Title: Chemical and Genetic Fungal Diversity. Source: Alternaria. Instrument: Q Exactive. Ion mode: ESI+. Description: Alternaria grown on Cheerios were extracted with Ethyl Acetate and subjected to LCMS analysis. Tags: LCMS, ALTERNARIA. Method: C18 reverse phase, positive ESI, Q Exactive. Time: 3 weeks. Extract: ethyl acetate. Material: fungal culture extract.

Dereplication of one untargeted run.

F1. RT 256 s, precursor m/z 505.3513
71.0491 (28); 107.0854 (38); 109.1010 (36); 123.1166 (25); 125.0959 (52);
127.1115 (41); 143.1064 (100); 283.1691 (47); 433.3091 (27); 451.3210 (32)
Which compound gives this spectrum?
Ion C30H49O6+, likely [M+H]+ of C30H48O6; structure open. Confidence 0.86.
Peak assignments: 71.0491 C4H7O+; 107.0854 C8H11+; 109.1010 C8H13+; 123.1166 C9H15+; 125.0959 C8H13O+; 127.1115 C8H15O+; 143.1064 C8H15O2+; 433.3091 C30H41O2+ (loss of H8O4); 451.3210 C30H43O3+ (loss of 3 H2O)

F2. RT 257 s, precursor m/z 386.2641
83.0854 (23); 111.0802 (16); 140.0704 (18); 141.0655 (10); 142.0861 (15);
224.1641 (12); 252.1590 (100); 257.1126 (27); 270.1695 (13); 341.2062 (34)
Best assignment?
The ion is C19H36N3O5+. Confidence 0.94.
Peak assignments: 83.0854 C6H11+; 111.0802 C7H11O+; 140.0704 C7H10NO2+; 141.0655 C6H9N2O2+; 142.0861 C7H12NO2+; 224.1641 C13H22NO2+; 252.1590 C14H22NO3+; 257.1126 C11H17N2O5+; 270.1695 C14H24NO4+; 341.2062 C17H29N2O5+ (loss of C2H7N)

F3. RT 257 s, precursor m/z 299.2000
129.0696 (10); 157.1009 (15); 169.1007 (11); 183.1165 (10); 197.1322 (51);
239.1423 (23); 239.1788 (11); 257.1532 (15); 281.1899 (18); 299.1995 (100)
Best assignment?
The ion is C20H27O2+. Confidence 1.00.
Peak assignments: 129.0696 C10H9+; 157.1009 C12H13+; 169.1007 C13H13+; 183.1165 C14H15+; 197.1322 C15H17+; 239.1423 C17H19O+ (loss of C3H8O); 239.1788 C18H23+ (loss of C2H4O2); 257.1532 C17H21O2+ (loss of C3H6); 281.1899 C20H25O+ (loss of H2O); 299.1995 C20H27O2+ precursor

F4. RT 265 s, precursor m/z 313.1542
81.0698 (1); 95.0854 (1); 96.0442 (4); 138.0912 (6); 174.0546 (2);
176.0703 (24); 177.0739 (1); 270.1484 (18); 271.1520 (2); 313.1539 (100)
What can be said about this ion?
Ion C18H21N2O3+, likely [M+H]+ of C18H20N2O3; structure open. Confidence 0.85.
Peak assignments: 81.0698 C6H9+; 95.0854 C7H11+; 96.0442 C5H6NO+; 138.0912 C8H12NO+; 174.0546 C10H8NO2+; 176.0703 C10H10NO2+; 270.1484 C17H20NO2+ (loss of HNCO); 313.1539 C18H21N2O3+ precursor

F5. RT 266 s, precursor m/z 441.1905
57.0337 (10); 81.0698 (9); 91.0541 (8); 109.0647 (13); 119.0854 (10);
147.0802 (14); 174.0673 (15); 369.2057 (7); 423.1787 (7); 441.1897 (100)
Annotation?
The ion is C25H29O7+. Confidence 0.98.
Peak assignments: 57.0337 C3H5O+; 81.0698 C6H9+; 91.0541 C7H7+; 109.0647 C7H9O+; 119.0854 C9H11+; 147.0802 C10H11O+; 174.0673 C11H10O2+•; 369.2057 C23H29O4+ (loss of C2O3); 423.1787 C25H27O6+ (loss of H2O); 441.1897 C25H29O7+ precursor

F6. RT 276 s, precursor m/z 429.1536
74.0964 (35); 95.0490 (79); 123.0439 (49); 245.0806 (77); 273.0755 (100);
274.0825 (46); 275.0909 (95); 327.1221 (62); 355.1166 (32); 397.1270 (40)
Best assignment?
The ion is C23H25O8+. Confidence 0.99.
Peak assignments: 95.0490 C6H7O+; 123.0439 C7H7O2+; 245.0806 C14H13O4+; 273.0755 C15H13O5+; 274.0825 C15H14O5+•; 275.0909 C15H15O5+; 327.1221 C19H19O5+; 355.1166 C20H19O6+ (loss of C3H6O2); 397.1270 C22H21O7+ (loss of CH4O)

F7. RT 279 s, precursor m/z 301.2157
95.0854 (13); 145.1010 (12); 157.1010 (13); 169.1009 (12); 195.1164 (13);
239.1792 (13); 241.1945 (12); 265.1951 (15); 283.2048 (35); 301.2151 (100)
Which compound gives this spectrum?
The ion is C20H29O2+. Confidence 1.00.
Peak assignments: 95.0854 C7H11+; 145.1010 C11H13+; 157.1010 C12H13+; 169.1009 C13H13+; 239.1792 C18H23+ (loss of C2H6O2); 241.1945 C18H25+ (loss of C2H4O2); 265.1951 C20H25+ (loss of 2 H2O); 283.2048 C20H27O+ (loss of H2O); 301.2151 C20H29O2+ precursor

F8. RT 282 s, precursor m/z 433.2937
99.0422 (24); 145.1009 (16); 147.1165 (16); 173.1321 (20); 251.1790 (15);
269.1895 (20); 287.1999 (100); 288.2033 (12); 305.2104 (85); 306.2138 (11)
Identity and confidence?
The ion is C26H41O5+. Confidence 0.99.
Peak assignments: 145.1009 C11H13+; 147.1165 C11H15+; 173.1321 C13H17+; 269.1895 C19H25O+; 287.1999 C19H27O2+; 305.2104 C19H29O3+

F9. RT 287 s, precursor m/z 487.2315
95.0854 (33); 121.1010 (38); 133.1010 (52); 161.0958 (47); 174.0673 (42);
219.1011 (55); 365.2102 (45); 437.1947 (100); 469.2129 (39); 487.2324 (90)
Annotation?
The ion is C27H35O8+. Confidence 0.93.
Peak assignments: 95.0854 C7H11+; 121.1010 C9H13+; 133.1010 C10H13+; 161.0958 C11H13O+; 174.0673 C11H10O2+•; 219.1011 C13H15O3+; 365.2102 C24H29O3+; 437.1947 C26H29O6+ (loss of CH6O2); 487.2324 C27H35O8+ precursor

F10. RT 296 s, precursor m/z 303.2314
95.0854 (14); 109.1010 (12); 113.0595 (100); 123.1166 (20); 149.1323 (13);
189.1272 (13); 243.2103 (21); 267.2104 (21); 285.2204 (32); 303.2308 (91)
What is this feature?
The ion is C20H31O2+. Confidence 1.00.
Peak assignments: 95.0854 C7H11+; 109.1010 C8H13+; 113.0595 C6H9O2+; 123.1166 C9H15+; 149.1323 C11H17+; 189.1272 C13H17O+; 243.2103 C18H27+ (loss of C2H4O2); 267.2104 C20H27+ (loss of 2 H2O); 285.2204 C20H29O+ (loss of H2O); 303.2308 C20H31O2+ precursor

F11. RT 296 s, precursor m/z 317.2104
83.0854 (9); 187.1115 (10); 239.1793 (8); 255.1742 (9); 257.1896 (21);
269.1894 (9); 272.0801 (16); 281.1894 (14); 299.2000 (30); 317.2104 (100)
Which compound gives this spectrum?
The ion is C20H29O3+. Confidence 0.99.
Peak assignments: 83.0854 C6H11+; 187.1115 C13H15O+; 239.1793 C18H23+ (loss of C2H6O3); 255.1742 C18H23O+ (loss of C2H6O2); 257.1896 C18H25O+ (loss of C2H4O2); 269.1894 C19H25O+ (loss of CH4O2); 281.1894 C20H25O+ (loss of 2 H2O); 299.2000 C20H27O2+ (loss of H2O); 317.2104 C20H29O3+ precursor

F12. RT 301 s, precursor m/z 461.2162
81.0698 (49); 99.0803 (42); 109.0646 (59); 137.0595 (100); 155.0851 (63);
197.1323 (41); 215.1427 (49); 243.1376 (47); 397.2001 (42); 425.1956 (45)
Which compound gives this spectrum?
The ion is C25H33O8+. Confidence 1.00.
Peak assignments: 81.0698 C6H9+; 99.0803 C6H11O+; 109.0646 C7H9O+; 137.0595 C8H9O2+; 155.0851 C12H11+; 197.1323 C15H17+; 215.1427 C15H19O+; 243.1376 C16H19O2+; 397.2001 C24H29O5+ (loss of CH2O2 + H2O); 425.1956 C25H29O6+ (loss of 2 H2O)

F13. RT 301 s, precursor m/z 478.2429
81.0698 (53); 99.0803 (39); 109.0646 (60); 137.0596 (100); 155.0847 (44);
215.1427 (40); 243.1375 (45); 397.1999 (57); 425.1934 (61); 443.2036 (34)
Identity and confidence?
Ion C25H36NO8+, likely [M+NH4]+ of C25H32O8; structure open. Confidence 0.92.
Peak assignments: 81.0698 C6H9+; 99.0803 C6H11O+; 109.0646 C7H9O+; 137.0596 C8H9O2+; 155.0847 C12H11+; 215.1427 C15H19O+; 243.1375 C16H19O2+; 397.1999 C24H29O5+ (loss of CH7NO3)

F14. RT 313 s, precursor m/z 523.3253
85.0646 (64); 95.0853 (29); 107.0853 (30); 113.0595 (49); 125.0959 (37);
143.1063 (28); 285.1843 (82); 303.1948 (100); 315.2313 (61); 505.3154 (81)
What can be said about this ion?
The ion is C29H47O8+. Class: Steroids and steroid derivatives. Confidence 1.00.
Peak assignments: 85.0646 C5H9O+; 95.0853 C7H11+; 107.0853 C8H11+; 113.0595 C6H9O2+; 125.0959 C8H13O+; 143.1063 C8H15O2+; 285.1843 C19H25O2+; 303.1948 C19H27O3+; 315.2313 C21H31O2+; 505.3154 C29H45O7+ (loss of H2O)

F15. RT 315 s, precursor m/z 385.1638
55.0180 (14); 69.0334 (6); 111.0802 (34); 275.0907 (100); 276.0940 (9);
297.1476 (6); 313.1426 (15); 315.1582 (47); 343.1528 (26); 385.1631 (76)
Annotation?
The ion is C22H25O6+. Confidence 0.95.
Peak assignments: 55.0180 C3H3O+; 69.0334 C4H5O+; 111.0802 C7H11O+; 275.0907 C15H15O5+; 297.1476 C19H21O3+ (loss of C3H4O3); 313.1426 C19H21O4+ (loss of C3H4O2); 315.1582 C19H23O4+ (loss of C3H2O2); 343.1528 C20H23O5+ (loss of C2H2O); 385.1631 C22H25O6+ precursor

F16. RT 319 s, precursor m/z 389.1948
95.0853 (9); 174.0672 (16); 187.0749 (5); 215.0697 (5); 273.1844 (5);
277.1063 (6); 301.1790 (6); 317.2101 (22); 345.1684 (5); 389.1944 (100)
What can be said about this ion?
The ion is C22H29O6+. Confidence 0.99.
Peak assignments: 95.0853 C7H11+; 174.0672 C11H10O2+•; 187.0749 C12H11O2+; 215.0697 C13H11O3+; 273.1844 C18H25O2+; 277.1063 C15H17O5+; 301.1790 C19H25O3+ (loss of C3H4O3); 317.2101 C20H29O3+ (loss of C2O3); 345.1684 C20H25O5+ (loss of C2H4O); 389.1944 C22H29O6+ precursor

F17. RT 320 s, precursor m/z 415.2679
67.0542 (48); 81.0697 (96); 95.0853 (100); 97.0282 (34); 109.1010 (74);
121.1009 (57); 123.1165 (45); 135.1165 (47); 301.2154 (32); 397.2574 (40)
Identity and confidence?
Ion C22H39O7+, likely [M+H]+ of C22H38O7; structure open. Confidence 0.79.
Peak assignments: 67.0542 C5H7+; 81.0697 C6H9+; 95.0853 C7H11+; 97.0282 C5H5O2+; 109.1010 C8H13+; 121.1009 C9H13+; 123.1165 C9H15+; 135.1165 C10H15+; 301.2154 C20H29O2+; 397.2574 C22H37O6+ (loss of H2O)

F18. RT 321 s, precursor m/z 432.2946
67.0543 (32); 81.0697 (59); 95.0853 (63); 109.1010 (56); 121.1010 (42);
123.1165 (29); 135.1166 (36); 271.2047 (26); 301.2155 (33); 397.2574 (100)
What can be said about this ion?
Ion C22H42NO7+, likely [M+NH4]+ of C22H38O7; structure open. Confidence 0.96.
Peak assignments: 67.0543 C5H7+; 81.0697 C6H9+; 95.0853 C7H11+; 109.1010 C8H13+; 121.1010 C9H13+; 123.1165 C9H15+; 135.1166 C10H15+; 271.2047 C19H27O+; 301.2155 C20H29O2+; 397.2574 C22H37O6+ (loss of H2O + NH3)

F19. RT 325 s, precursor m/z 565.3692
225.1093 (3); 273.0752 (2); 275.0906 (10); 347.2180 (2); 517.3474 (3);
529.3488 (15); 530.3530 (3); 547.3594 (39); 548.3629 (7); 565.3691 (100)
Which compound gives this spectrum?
Ion C30H54NaO8+, likely [M+Na]+ of C30H54O8; structure open. Confidence 0.97.
Peak assignments: 225.1093 C10H18NaO4+; 347.2180 C19H32NaO4+; 517.3474 C29H50NaO6+ (loss of CH4O2); 547.3594 C30H52NaO7+ (loss of H2O); 565.3691 C30H54NaO8+ precursor

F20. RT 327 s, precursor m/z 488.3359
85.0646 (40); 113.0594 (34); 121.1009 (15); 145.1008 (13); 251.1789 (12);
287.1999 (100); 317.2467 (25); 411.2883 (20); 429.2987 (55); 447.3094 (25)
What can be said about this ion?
The ion is C29H46NO5+. This ion alone may not settle the call. Confidence 0.91.
Peak assignments: 85.0646 C5H9O+; 113.0594 C6H9O2+; 121.1009 C9H13+; 145.1008 C11H13+; 251.1789 C19H23+; 287.1999 C19H27O2+; 317.2467 C21H33O2+; 411.2883 C27H39O3+ (loss of C2H7NO2); 429.2987 C27H41O4+ (loss of C2H5NO); 447.3094 C27H43O5+ (loss of C2H3N)

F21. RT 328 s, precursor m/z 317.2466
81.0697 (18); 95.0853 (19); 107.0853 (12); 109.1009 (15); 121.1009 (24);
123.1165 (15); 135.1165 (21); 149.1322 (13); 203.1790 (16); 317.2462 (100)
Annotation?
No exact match. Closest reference: Lithocholic acid, CC(CCC(=O)O)C1CCC2C3CCC4CC(O)CCC4(C)C3CCC12C ([M+H-H2O]+ 359.2945), shifted by -42.0470 (-C3H6). That gives C21H33O2+. The link is tentative. Possibly an in-source product of F20.
Peak assignments: 81.0697 C6H9+; 95.0853 C7H11+; 107.0853 C8H11+; 109.1009 C8H13+; 121.1009 C9H13+; 123.1165 C9H15+; 135.1165 C10H15+; 149.1322 C11H17+; 203.1790 C15H23+; 317.2462 C21H33O2+ precursor

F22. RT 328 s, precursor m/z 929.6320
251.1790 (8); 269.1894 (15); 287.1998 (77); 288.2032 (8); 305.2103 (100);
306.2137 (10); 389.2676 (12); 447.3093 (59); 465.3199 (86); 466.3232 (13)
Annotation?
The ion is C54H89O12+. Class: Steroids and steroid derivatives. Confidence 0.95.
Peak assignments: 251.1790 C19H23+; 269.1894 C19H25O+; 287.1998 C19H27O2+; 305.2103 C19H29O3+; 389.2676 C24H37O4+; 447.3093 C27H43O5+; 465.3199 C27H45O6+

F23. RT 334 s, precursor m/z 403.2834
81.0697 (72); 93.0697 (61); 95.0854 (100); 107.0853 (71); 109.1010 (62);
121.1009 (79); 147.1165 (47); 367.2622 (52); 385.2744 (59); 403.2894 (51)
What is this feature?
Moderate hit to terpestacin, CC1=CCC2(C)C(=O)C(=O)C(=C(C)CO)C2CCC(C)C(O)CCC(C)=CCC1; C25H38O4 as [M+H]+. The formula is firmer than the structure.
Peak assignments: 81.0697 C6H9+; 93.0697 C7H9+; 95.0854 C7H11+; 107.0853 C8H11+; 109.1010 C8H13+; 121.1009 C9H13+; 147.1165 C11H15+; 367.2622 C25H35O2+ (loss of 2 H2O); 385.2744 C25H37O3+ (loss of H2O)

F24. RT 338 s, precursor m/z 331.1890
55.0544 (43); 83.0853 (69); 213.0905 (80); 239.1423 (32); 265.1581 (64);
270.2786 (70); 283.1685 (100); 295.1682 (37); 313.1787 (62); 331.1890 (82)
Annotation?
The ion is C20H27O4+. Confidence 1.00.
Peak assignments: 55.0544 C4H7+; 83.0853 C6H11+; 213.0905 C14H13O2+; 239.1423 C17H19O+ (loss of C3H8O3); 265.1581 C19H21O+ (loss of CH6O3); 283.1685 C19H23O2+ (loss of CH4O2); 295.1682 C20H23O2+ (loss of 2 H2O); 313.1787 C20H25O3+ (loss of H2O); 331.1890 C20H27O4+ precursor

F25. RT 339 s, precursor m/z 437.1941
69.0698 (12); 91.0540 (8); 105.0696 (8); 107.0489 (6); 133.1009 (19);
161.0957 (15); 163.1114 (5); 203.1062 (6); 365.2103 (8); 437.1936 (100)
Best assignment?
The ion is C26H29O6+. Possibly formed in the source. Confidence 0.95.
Peak assignments: 69.0698 C5H9+; 91.0540 C7H7+; 105.0696 C8H9+; 107.0489 C7H7O+; 133.1009 C10H13+; 161.0957 C11H13O+; 163.1114 C11H15O+; 203.1062 C13H15O2+; 365.2103 C24H29O3+ (loss of C2O3); 437.1936 C26H29O6+ precursor

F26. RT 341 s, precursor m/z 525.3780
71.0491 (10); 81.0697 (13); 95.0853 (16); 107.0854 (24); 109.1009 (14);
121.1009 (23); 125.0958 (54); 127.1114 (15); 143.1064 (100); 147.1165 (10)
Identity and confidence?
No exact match. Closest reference: Cycloastragenol, CC(C)(O)C1CCC(C)(C2C(O)CC3(C)C4CC(O)C5C(C)(C)C(O)CCC56CC46CCC23C)O1 ([M+H]+ 491.3731), shifted by +34.0055 (+H2O2). So [M+H]+ of C30H52O7. Treat the relationship as a lead only.
Peak assignments: 71.0491 C4H7O+; 81.0697 C6H9+; 95.0853 C7H11+; 107.0854 C8H11+; 109.1009 C8H13+; 121.1009 C9H13+; 125.0958 C8H13O+; 127.1114 C8H15O+; 143.1064 C8H15O2+; 147.1165 C11H15+

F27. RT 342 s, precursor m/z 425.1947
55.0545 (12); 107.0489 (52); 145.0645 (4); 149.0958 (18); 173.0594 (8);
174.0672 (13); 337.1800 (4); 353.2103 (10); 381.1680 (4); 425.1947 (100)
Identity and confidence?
The ion is C25H29O6+. Possibly formed in the source. Confidence 1.00.
Peak assignments: 55.0545 C4H7+; 107.0489 C7H7O+; 145.0645 C10H9O+; 149.0958 C10H13O+; 173.0594 C11H9O2+; 174.0672 C11H10O2+•; 337.1800 C22H25O3+ (loss of C3H4O3); 353.2103 C23H29O3+ (loss of C2O3); 381.1680 C23H25O5+ (loss of C2H4O); 425.1947 C25H29O6+ precursor

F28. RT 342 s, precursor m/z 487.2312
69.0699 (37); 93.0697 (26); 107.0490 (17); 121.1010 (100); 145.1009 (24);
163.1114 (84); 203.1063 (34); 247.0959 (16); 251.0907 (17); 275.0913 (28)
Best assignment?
The ion is C27H35O8+. Confidence 0.99.
Peak assignments: 69.0699 C5H9+; 93.0697 C7H9+; 107.0490 C7H7O+; 121.1010 C9H13+; 145.1009 C11H13+; 163.1114 C11H15O+; 203.1063 C13H15O2+; 247.0959 C14H15O4+; 251.0907 C13H15O5+; 275.0913 C15H15O5+

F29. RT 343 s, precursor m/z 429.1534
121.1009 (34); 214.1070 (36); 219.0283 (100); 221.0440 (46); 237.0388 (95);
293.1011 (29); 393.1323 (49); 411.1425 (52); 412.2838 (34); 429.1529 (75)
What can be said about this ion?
The ion is C23H25O8+. Confidence 0.97.
Peak assignments: 121.1009 C9H13+; 219.0283 C11H7O5+; 221.0440 C11H9O5+; 237.0388 C11H9O6+; 293.1011 C15H17O6+; 393.1323 C23H21O6+ (loss of 2 H2O); 411.1425 C23H23O7+ (loss of H2O); 429.1529 C23H25O8+ precursor

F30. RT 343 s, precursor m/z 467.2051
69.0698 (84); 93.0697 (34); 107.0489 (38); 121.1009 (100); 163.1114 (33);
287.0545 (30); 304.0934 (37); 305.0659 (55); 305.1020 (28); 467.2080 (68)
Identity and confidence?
Best ion formula, uncertain: C27H31O7+. Confidence 0.79.
Peak assignments: 69.0698 C5H9+; 93.0697 C7H9+; 107.0489 C7H7O+; 121.1009 C9H13+; 163.1114 C11H15O+; 287.0545 C15H11O6+; 304.0934 C16H16O6+•; 305.0659 C15H13O7+; 305.1020 C16H17O6+; 467.2080 C27H31O7+ precursor
